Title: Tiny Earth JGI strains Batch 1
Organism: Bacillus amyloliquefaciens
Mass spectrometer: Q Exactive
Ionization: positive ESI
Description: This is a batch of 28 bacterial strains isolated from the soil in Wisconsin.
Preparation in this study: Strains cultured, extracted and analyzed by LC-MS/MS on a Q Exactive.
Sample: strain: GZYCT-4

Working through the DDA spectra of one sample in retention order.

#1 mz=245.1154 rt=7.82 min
**intense (30-100%)** 70.0660 [C4H8N+]; 120.0813 [C8H10N+]
**moderate (10-30%)** 98.0607 [C5H8NO+]; 154.0741; 217.1341
**faint (0-10%)** 131.0496; 172.1126
Assignment: Ion formula C11H13N6O+; adduct and structure open. May be an in-source fragment.

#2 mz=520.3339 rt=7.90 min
**intense (30-100%)** 70.0660; 89.0605 [C4H9O2+]; 133.0863 [C6H13O3+]
**moderate (10-30%)** 86.0973; 177.1126 [C8H17O4+]; 503.3063
**faint (0-10%)** 87.0448 [C4H7O2+]; 130.0504; 183.1496; 221.1388; 241.0827; 294.1821; 326.1713; 391.2348 [C19H35O8+]
Assignment: Ion formula C22H50NO12+; adduct and structure open. Class: Organooxygen compounds.

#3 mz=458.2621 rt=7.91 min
**intense (30-100%)** 70.0660 [C4H8N+]; 183.1498 [C10H19N2O+]; 248.1247 [C9H18N3O5+]
**moderate (10-30%)** 86.0972 [C5H12N+]; 130.0504 [C5H8NO3+]; 147.0768 [C5H11N2O3+]; 211.1446 [C11H19N2O2+]; 230.1143 [C9H16N3O4+]; 312.1930 [C15H26N3O4+]; 458.2613 [C20H36N5O7+ (precursor)]
**faint (0-10%)** 74.0609 [C3H8NO+]; 84.0451 [C4H6NO+]; 231.0981 [C9H15N2O5+]; 440.2527 [C20H34N5O6+]
Assignment: Ion C20H36N5O7+, likely [M+H]+ of C20H35N5O7; structure open. Class: Polypeptides.

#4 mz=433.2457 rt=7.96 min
**intense (30-100%)** 70.0661 [C4H8N+]; 320.1617 [C16H22N3O4+]
**moderate (10-30%)** 86.0972 [C5H12N+]; 116.0712 [C5H10NO2+]; 120.0814 [C8H10N+]; 127.0872 [C6H11N2O+]; 155.0819 [C7H11N2O2+]; 183.1497 [C10H19N2O+]; 263.1394 [C14H19N2O3+]; 433.2466 [C22H33N4O5+ (precursor)]
**faint (0-10%)** 72.0816 [C4H10N+]; 84.0815 [C5H10N+]; 110.0716; 268.1666 [C13H22N3O3+]
Assignment: Ion C22H33N4O5+, likely [M+H]+ of C22H32N4O5; structure open. Class: Polypeptides.

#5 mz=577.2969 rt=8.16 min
**intense (30-100%)** 70.0660 [C4H8N+]; 577.2952 [C25H42N6NaO8+ (precursor)]
**moderate (10-30%)** 86.0971 [C5H12N+]; 110.0719 [C5H8N3+]; 211.1445 [C11H19N2O2+]; 223.1561 [C11H19N4O+]; 224.1595; 348.1910 [C16H27N3NaO4+]; 449.2390 [C20H34N4NaO6+]
**faint (0-10%)** 72.0816 [C4H10N+]; 116.0715 [C5H10NO2+]; 120.0816 [C8H10N+]; 403.2356 [C21H31N4O4+]; 426.3929
Assignment: Ion C25H42N6NaO8+, likely [M+Na]+ of C25H42N6O8; structure open. Class: Polypeptides. Another ion of the same compound would help confirm this.

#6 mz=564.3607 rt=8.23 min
**intense (30-100%)** 89.0604 [C4H9O2+]; 133.0863 [C6H13O3+]
**moderate (10-30%)** 70.0660; 87.0448 [C4H7O2+]; 177.1125 [C8H17O4+]
**faint (0-10%)** 72.0816; 84.0816; 86.0972; 131.0707; 203.1028; 221.1390 [C10H21O5+]; 229.0319; 293.1143; 547.3351 [C24H51O13+]
Assignment: Ion formula C24H54NO13+; adduct and structure open. Class: Organooxygen compounds.

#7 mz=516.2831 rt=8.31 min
**intense (30-100%)** 70.0660 [C4H8N+]; 217.1342 [C13H17N2O+]
**moderate (10-30%)** 86.0973 [C5H12N+]; 116.0711 [C5H10NO2+]; 120.0813 [C8H10N+]; 127.0871 [C6H11N2O+]; 155.0819 [C7H11N2O2+]; 215.1393 [C10H19N2O3+]; 245.1290 [C14H17N2O2+]; 254.1504 [C12H20N3O3+]; 373.2245 [C20H29N4O3+]
**faint (0-10%)** 72.0816 [C4H10N+]; 302.1505 [C16H20N3O3+]; 401.2200 [C21H29N4O4+]
Assignment: Ion C26H38N5O6+, likely [M+H]+ of C26H37N5O6; structure open.

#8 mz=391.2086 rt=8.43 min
**intense (30-100%)** 70.0660 [C4H8N+]; 112.0763 [C6H10NO+]; 149.0238 [C8H5O3+]; 271.1660 [C13H23N2O4+]; 355.1867 [C17H27N2O6+]
**moderate (10-30%)** 57.0708 [C4H9+]; 71.0864 [C5H11+]; 84.0815 [C5H10N+]; 229.1552 [C11H21N2O3+]; 232.1184 [C10H18NO5+]
**faint (0-10%)** 86.0972 [C5H12N+]; 167.0343 [C8H7O4+]; 214.1079 [C10H16NO4+]; 391.2078 [C17H31N2O8+ (precursor)]
Assignment: Ion C17H31N2O8+, likely [M+H]+ of C17H30N2O8; structure open.

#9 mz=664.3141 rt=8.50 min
**intense (30-100%)** 86.0972 [C5H12N+]; 131.1184 [C6H15N2O+]; 159.0920 [C10H11N2+]; 242.1505 [C11H20N3O3+]; 274.1196
**moderate (10-30%)** 115.0508 [C4H7N2O2+]; 132.0814 [C9H10N+]; 246.1241 [C13H16N3O2+]; 311.1722; 329.1824 [C14H25N4O5+]; 497.2526 [C25H33N6O5+]
**faint (0-10%)** 187.0871 [C11H11N2O+]; 225.1242 [C11H17N2O3+]; 423.1720
Assignment: Ion C30H46N7O8S+, likely [M+H]+ of C30H45N7O8S; structure open. Class: Polypeptides.
Chance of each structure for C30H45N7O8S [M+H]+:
  CSCCC(NC(=O)C(Cc1c[nH]c2ccccc12)NC(=O)C(CO)NC(=O)C(CCC(N)=O)NC(=O)C(N)CC(C)C)C(=O)O (in silico) 0.21
  other 0.79

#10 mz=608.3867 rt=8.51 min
**intense (30-100%)** 70.0660; 89.0605 [C4H9O2+]; 133.0864 [C6H13O3+]
**moderate (10-30%)** 177.1125 [C8H17O4+]
**faint (0-10%)** 72.0817; 86.0973; 87.0448 [C4H7O2+]; 136.0756; 183.1504; 211.1447; 229.1553; 368.8841; 536.6518; 578.7624
Assignment: Ion formula C26H58NO14+; adduct and structure open.

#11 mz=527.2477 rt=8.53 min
**intense (30-100%)** 70.0660 [C4H8N+]; 86.0972 [C5H12N+]; 212.1036 [C9H14N3O3+]
**moderate (10-30%)** 167.0822 [C8H11N2O2+]; 184.1086 [C8H14N3O2+]; 203.0667 [C7H11N2O5+]
**faint (0-10%)** 69.0707; 72.0816 [C4H10N+]; 84.0816 [C5H10N+]; 115.0869; 183.1495 [C10H19N2O+]; 229.1557; 256.1660 [C12H22N3O3+]; 414.1647
Assignment: Ion C22H35N6O9+, likely [M+H]+ of C22H34N6O9; structure open.

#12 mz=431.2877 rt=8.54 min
**intense (30-100%)** 70.0660 [C4H8N+]; 72.0816 [C4H10N+]; 86.0972 [C5H12N+]; 185.1654 [C10H21N2O+]; 213.1604 [C11H21N2O2+]; 219.1344 [C9H19N2O4+]
**moderate (10-30%)** 60.0454 [C2H6NO+]; 132.1024 [C6H14NO2+]; 173.1291 [C8H17N2O2+]; 201.1239 [C9H17N2O3+]; 300.1933 [C14H26N3O4+]; 413.2768 [C20H37N4O5+]
**faint (0-10%)** 116.0711 [C5H10NO2+]; 314.2083 [C15H28N3O4+]
Assignment: Ion C20H39N4O6+, likely [M+H]+ of C20H38N4O6; structure open. Class: Polypeptides.

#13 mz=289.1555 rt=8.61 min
**intense (30-100%)** 243.1499 [C15H19N2O+]; 289.1555 [C16H21N2O3+ (precursor)]
**moderate (10-30%)** 144.1024 [C7H14NO2+]; 158.0606 [C10H8NO+]
**faint (0-10%)** 70.0660 [C4H8N+]; 86.0971 [C5H12N+]; 88.0401 [C3H6NO2+]; 98.9759; 130.0655 [C9H8N+]; 156.1023 [C8H14NO2+]; 160.0762 [C10H10NO+]; 175.0873 [C10H11N2O+]; 204.0658 [C11H10NO3+]; 274.9755
Assignment: Ion C16H21N2O3+, likely [M+H]+ of C16H20N2O3; structure open. Class: Carboxylic acids and derivatives.

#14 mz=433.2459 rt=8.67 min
**intense (30-100%)** 70.0660 [C4H8N+]; 86.0972 [C5H12N+]; 155.0819 [C7H11N2O2+]
**moderate (10-30%)** 84.0815 [C5H10N+]; 116.0710 [C5H10NO2+]; 120.0813 [C8H10N+]; 127.0871 [C6H11N2O+]; 130.0867 [C6H12NO2+]; 183.1497 [C10H19N2O+]; 243.0597; 263.1397 [C14H19N2O3+]; 300.1354 [C16H18N3O3+]; 334.1221; 433.2448 [C22H33N4O5+ (precursor)]
Assignment: Ion C22H33N4O5+, likely [M+H]+ of C22H32N4O5; structure open. Class: Polypeptides.

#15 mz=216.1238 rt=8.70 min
**intense (30-100%)** 86.0608 [C4H8NO+]
**moderate (10-30%)** 57.0708 [C4H9+]; 85.0656 [C5H9O+]
**faint (0-10%)** 104.0712; 158.0606; 198.1131
Assignment: Ion C10H18NO4+, likely [M+H]+ of C10H17NO4; structure open. Class: Carboxylic acids and derivatives.
Chance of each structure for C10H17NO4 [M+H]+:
  CC(C)CC(=O)C(=O)NCCCC(=O)O (in silico) 0.09
  CCC(C)C(=O)C(=O)NCCCC(=O)O (in silico) 0.07
  other 0.84

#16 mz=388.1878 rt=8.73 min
**intense (30-100%)** 70.0660 [C4H8N+]; 98.0607 [C5H8NO+]; 116.0712 [C5H10NO2+]; 126.0555 [C6H8NO2+]; 245.1291 [C14H17N2O2+]
**faint (0-10%)** 86.0972 [C5H12N+]; 273.1244 [C15H17N2O3+]; 370.1773
Assignment: Ion C20H26N3O5+, likely [M+H]+ of C20H25N3O5; structure open. Class: Carboxylic acids and derivatives.
Chance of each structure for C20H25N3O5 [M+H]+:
  O=CN1CCCC1C(=O)NC(Cc1ccccc1)C(=O)N1CCCC1C(=O)O (in silico) 0.20
  O=C1CCN(C(=O)NC(Cc2ccccc2)C(=O)N2CCCC2C(=O)O)CC1 0.03
  other 0.77

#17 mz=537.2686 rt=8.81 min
**intense (30-100%)** 70.0660 [C4H8N+]; 212.1036 [C9H14N3O3+]
**moderate (10-30%)** 72.0816 [C4H10N+]; 86.0973 [C5H12N+]; 167.0822 [C8H11N2O2+]; 213.0877 [C9H13N2O4+]; 424.1849 [C18H26N5O7+]; 537.2704 [C24H37N6O8+ (precursor)]
**faint (0-10%)** 120.0816 [C8H10N+]; 184.1080 [C8H14N3O2+]; 195.0771 [C9H11N2O3+]; 326.1726 [C15H24N3O5+]; 327.1322; 463.7577
Assignment: Ion C24H37N6O8+, likely [M+H]+ of C24H36N6O8; structure open.

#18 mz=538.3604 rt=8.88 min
**intense (30-100%)** 70.0660 [C4H8N+]; 86.0972 [C5H12N+]; 183.1499 [C10H19N2O+]; 211.1448 [C11H19N2O2+]; 425.2767 [C21H37N4O5+]
**moderate (10-30%)** 120.0814 [C8H10N+]; 126.0557 [C6H8NO2+]; 328.2239 [C16H30N3O4+]; 538.3601 [C27H48N5O6+ (precursor)]
**faint (0-10%)** 98.0608 [C5H8NO+]; 212.1037 [C9H14N3O3+]; 308.1972 [C16H26N3O3+]; 310.2138 [C16H28N3O3+]; 423.2977 [C22H39N4O4+]
Assignment: Ion C27H48N5O6+, likely [M+H]+ of C27H47N5O6; structure open.

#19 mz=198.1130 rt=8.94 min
**intense (30-100%)** 86.0608 [C4H8NO+]
**moderate (10-30%)** 57.0708 [C4H9+]; 85.0655 [C5H9O+]
Assignment: Ion formula C10H16NO3+; adduct and structure open.

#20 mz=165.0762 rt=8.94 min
**intense (30-100%)** 69.0344 [C4H5O+]; 83.0499 [C5H7O+]; 85.0292 [C4H5O2+]
**moderate (10-30%)** 57.0345 [C3H5O+]; 103.0396 [C4H7O3+]; 104.9640; 111.0447 [C6H7O2+]; 129.0552 [C6H9O3+]; 132.9587; 133.0350; 147.0656 [C6H11O4+]; 150.9692
**faint (0-10%)** 61.0293 [C2H5O2+]; 87.0448 [C4H7O2+]
Assignment: Ion formula C6H13O5+; adduct and structure open. Class: Organooxygen compounds.
Chance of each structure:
  Mannitol, OCC(O)C(O)C(O)C(O)CO as [M+H-H2O]+ 0.30
  1,5-anhydro-glucitol, OCC1OCC(O)C(O)C1O as [M+H]+ 0.08
  2-(hydroxymethyl)pentane-1,2,3,4,5-pentol, OCC(O)C(O)C(O)(CO)CO as [M+H-H2O]+ 0.04
  OCC(O)C(O)C(O)CC(O)O as [M+H-H2O]+ (in silico) 0.03
  other 0.55

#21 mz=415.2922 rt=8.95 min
**intense (30-100%)** 70.0660 [C4H8N+]; 86.0971 [C5H12N+]; 199.1811 [C11H23N2O+]
**moderate (10-30%)** 116.0711 [C5H10NO2+]; 119.0860 [C9H11+]; 227.1760 [C12H23N2O2+]
**faint (0-10%)** 109.0768 [C6H9N2+]; 132.1025; 143.1183 [C7H15N2O+]; 171.1132; 189.1239 [C8H17N2O3+]; 229.1551 [C11H21N2O3+]; 284.1973; 302.2080 [C14H28N3O4+]
Assignment: Ion C20H39N4O5+, likely [M+H]+ of C20H38N4O5; structure open. Class: Polypeptides.

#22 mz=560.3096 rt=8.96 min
**intense (30-100%)** 70.0660 [C4H8N+]; 120.0814 [C8H10N+]; 157.0977 [C7H13N2O2+]; 185.0925 [C8H13N2O3+]; 332.1612 [C17H22N3O4+]; 445.2462 [C23H33N4O5+]
**moderate (10-30%)** 86.0972 [C5H12N+]; 116.0712 [C5H10NO2+]; 245.1293 [C14H17N2O2+]; 314.1504 [C17H20N3O3+]; 417.2505 [C22H33N4O4+]
**faint (0-10%)** 129.1028 [C6H13N2O+]; 136.0765 [C8H10NO+]; 229.1551 [C11H21N2O3+]
Assignment: Ion C28H42N5O7+, likely [M+H]+ of C28H41N5O7; structure open. Class: Polypeptides.

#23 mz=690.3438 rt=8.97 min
**intense (30-100%)** 462.2331; 575.3173 [C26H44N6NaO7+]; 690.3445 [C30H49N7NaO10+ (precursor)]
**moderate (10-30%)** 70.0660 [C4H8N+]; 349.1490; 365.1805; 577.2583
**faint (0-10%)** 86.0972 [C5H12N+]; 235.0696 [C9H12N2NaO4+]; 252.0963 [C9H15N3NaO4+]; 319.1752 [C14H24N4NaO3+]; 347.1694; 348.1531 [C12H22N5O7+]; 462.1982 [C19H29N5NaO7+]
Assignment: Ion C30H49N7NaO10+, likely [M+Na]+ of C30H49N7O10; structure open.

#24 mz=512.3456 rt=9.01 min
**intense (30-100%)** 70.0660 [C4H8N+]; 86.0972 [C5H12N+]; 183.1498 [C10H19N2O+]; 211.1447 [C11H19N2O2+]; 229.1554 [C11H21N2O3+]; 284.1399
**moderate (10-30%)** 256.1454 [C15H18N3O+]; 324.2285 [C17H30N3O3+]; 399.2598; 512.3458 [C25H46N5O6+ (precursor)]
**faint (0-10%)** 72.0816 [C4H10N+]; 155.0818 [C7H11N2O2+]; 217.1340 [C13H17N2O+]; 227.1759 [C12H23N2O2+]
Assignment: Ion C25H46N5O6+, likely [M+H]+ of C25H45N5O6; structure open. Class: Polypeptides.

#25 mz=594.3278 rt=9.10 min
**intense (30-100%)** 70.0660 [C4H8N+]; 334.1744; 481.2433 [C24H34N4NaO5+]; 594.3278 [C30H45N5NaO6+ (precursor)]
**moderate (10-30%)** 235.1086 [C12H15N2O3+]; 237.1215 [C10H18N2NaO3+]; 463.2540 [C21H36N4NaO6+]
**faint (0-10%)** 72.0816 [C4H10N+]; 120.0814 [C8H10N+]; 138.0531 [C5H9NNaO2+]; 147.1132 [C6H15N2O2+]; 155.0819 [C7H11N2O2+]; 385.1359; 435.2387 [C23H32N4NaO3+]
Assignment: Ion C30H45N5NaO6+, likely [M+Na]+ of C30H45N5O6; structure open. Class: Polypeptides.
Chance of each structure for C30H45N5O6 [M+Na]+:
  CCC(C)C(NC(=O)C(Cc1ccccc1)NC(=O)C1CCCN1C(=O)C1CCCN1C(=O)C(N)C(C)C)C(=O)O (in silico) 0.09
  CC(C)CC(NC(=O)C(Cc1ccccc1)NC(=O)C1CCCN1C(=O)C1CCCN1C(=O)C(N)C(C)C)C(=O)O 0.08
  other 0.83

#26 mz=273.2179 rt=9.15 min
**intense (30-100%)** 84.0815 [C5H10N+]; 129.1027 [C6H13N2O+]; 130.0867 [C6H12NO2+ (piece *C(CCCCN)C(=O)O)]; 147.1132 [C6H15N2O2+ (piece *NC(CCCCN)C(=O)O)]; 273.2179 [C14H29N2O3+ (precursor)]
**moderate (10-30%)** 57.0708 [C4H9+ (piece *CCCC)]; 203.0277; 245.0387
**faint (0-10%)** 109.1019 [C8H13+]; 127.1122 [C8H15O+ (piece *C(=O)CCCCCCC)]; 210.1860 [C13H24NO+]; 231.0228; 255.2075 [C14H27N2O2+]; 256.1916 [C14H26NO3+]
Assignment: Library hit: Lys-C8:0; C14H28N2O3; [M+H]+; CCCCCCCC(=O)NC(CCCCN)C(=O)O.

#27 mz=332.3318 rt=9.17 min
**intense (30-100%)** 91.0551 [C7H7+]; 332.3317 [C23H42N+ (precursor)]
**moderate (10-30%)** 58.0661 [C3H8N+]; 70.0660 [C4H8N+]; 120.0813 [C8H10N+]; 240.2690 [C16H34N+]
**faint (0-10%)** 51.0437; 72.9234; 86.0973 [C5H12N+]; 112.9905; 116.0499; 116.0712; 130.0652; 202.1085
Assignment: Ion formula C23H42N+; adduct and structure open. Class: Benzene and substituted derivatives.

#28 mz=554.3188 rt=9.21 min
**intense (30-100%)** 70.0660 [C4H8N+]; 229.1553 [C11H21N2O3+]; 326.2080 [C16H28N3O4+]
**moderate (10-30%)** 86.0973 [C5H12N+]; 441.2024
**faint (0-10%)** 72.0816; 116.0714 [C5H10NO2+]; 120.0812 [C8H10N+]; 156.0772 [C6H10N3O2+]; 197.1292; 201.1236 [C9H17N2O3+]; 217.1344 [C13H17N2O+]; 291.6949; 440.1980
Assignment: Ion C26H44N5O8+, likely [M+H]+ of C26H43N5O8; structure open. Class: Polypeptides.
Chance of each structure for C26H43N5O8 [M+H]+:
  CCC(C)C(NC(=O)C1CCCN1C(=O)C1CCCN1C(=O)C(NC(=O)C(N)CC(=O)O)C(C)CC)C(=O)O (in silico) 0.11
  other 0.89

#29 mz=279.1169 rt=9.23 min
**intense (30-100%)** 86.0972 [C5H12N+]; 231.1134 [C13H15N2O2+]
**moderate (10-30%)** 120.0813 [C8H10N+]; 203.1185 [C12H15N2O+]
**faint (0-10%)** 91.0549 [C7H7+]; 130.0656; 149.0237; 166.0868; 175.0872 [C10H11N2O+]; 186.0921 [C12H12NO+]; 279.1170 [C14H19N2O2S+ (precursor)]
Assignment: Ion C14H19N2O2S+, likely [M+H]+ of C14H18N2O2S; structure open. Class: Carboxylic acids and derivatives.
Chance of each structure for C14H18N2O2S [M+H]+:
  3-benzyl-6-(2-methylsulfanylethyl)piperazine-2,5-dione, CSCCC1NC(=O)C(Cc2ccccc2)NC1=O (in silico) 0.16
  other 0.84

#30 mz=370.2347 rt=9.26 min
**intense (30-100%)** 86.0972 [C5H12N+]; 116.0712 [C5H10NO2+]
**moderate (10-30%)** 70.0660 [C4H8N+]; 72.0816 [C4H10N+]; 229.1553 [C11H21N2O3+]
**faint (0-10%)** 114.0921 [C6H12NO+]; 128.1073; 142.0865 [C7H12NO2+]; 215.1394; 255.1713 [C13H23N2O3+]
Assignment: Ion C18H32N3O5+, likely [M+H]+ of C18H31N3O5; structure open. Class: Carboxylic acids and derivatives.

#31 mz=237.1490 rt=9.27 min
**intense (30-100%)** 95.0863 [C7H11+]; 135.1173 [C10H15+]; 155.0707 [C8H11O3+]; 159.1173 [C12H15+]; 219.1385 [C14H19O2+]; 237.1492 [C14H21O3+ (precursor)]
**moderate (10-30%)** 67.0551 [C5H7+]; 81.0707 [C6H9+]; 93.0706 [C7H9+]; 109.1019 [C8H13+]; 133.1017 [C10H13+]; 173.1331 [C13H17+]; 177.1281 [C12H17O+]; 201.1279 [C14H17O+]
Assignment: Ion formula C14H21O3+; adduct and structure open.

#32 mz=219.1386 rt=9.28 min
**intense (30-100%)** 159.1173 [C12H15+]; 201.1279 [C14H17O+]; 219.1385 [C14H19O2+ (precursor)]
**moderate (10-30%)** 81.0707 [C6H9+]; 91.0550 [C7H7+]; 105.0705 [C8H9+]; 117.0704 [C9H9+]; 131.0860 [C10H11+]; 133.1016 [C10H13+]; 145.1016 [C11H13+]; 157.1015 [C12H13+]; 161.0965 [C11H13O+]; 173.1330 [C13H17+]; 183.1175 [C14H15+]
Assignment: Ion formula C14H19O2+; adduct and structure open. May be an in-source fragment of 31.

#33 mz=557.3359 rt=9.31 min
**intense (30-100%)** 70.0660 [C4H8N+]; 154.1230 [C9H16NO+]; 182.1182 [C10H16NO2+]
**moderate (10-30%)** 229.1553 [C11H21N2O3+]
**faint (0-10%)** 85.0655; 86.0972 [C5H12N+]; 120.0813 [C8H10N+]; 217.1340 [C13H17N2O+]; 245.1289 [C14H17N2O2+]; 279.1713 [C15H23N2O3+]; 376.2234 [C20H30N3O4+]
Assignment: Ion C30H45N4O6+, likely [M+H]+ of C30H44N4O6; structure open.
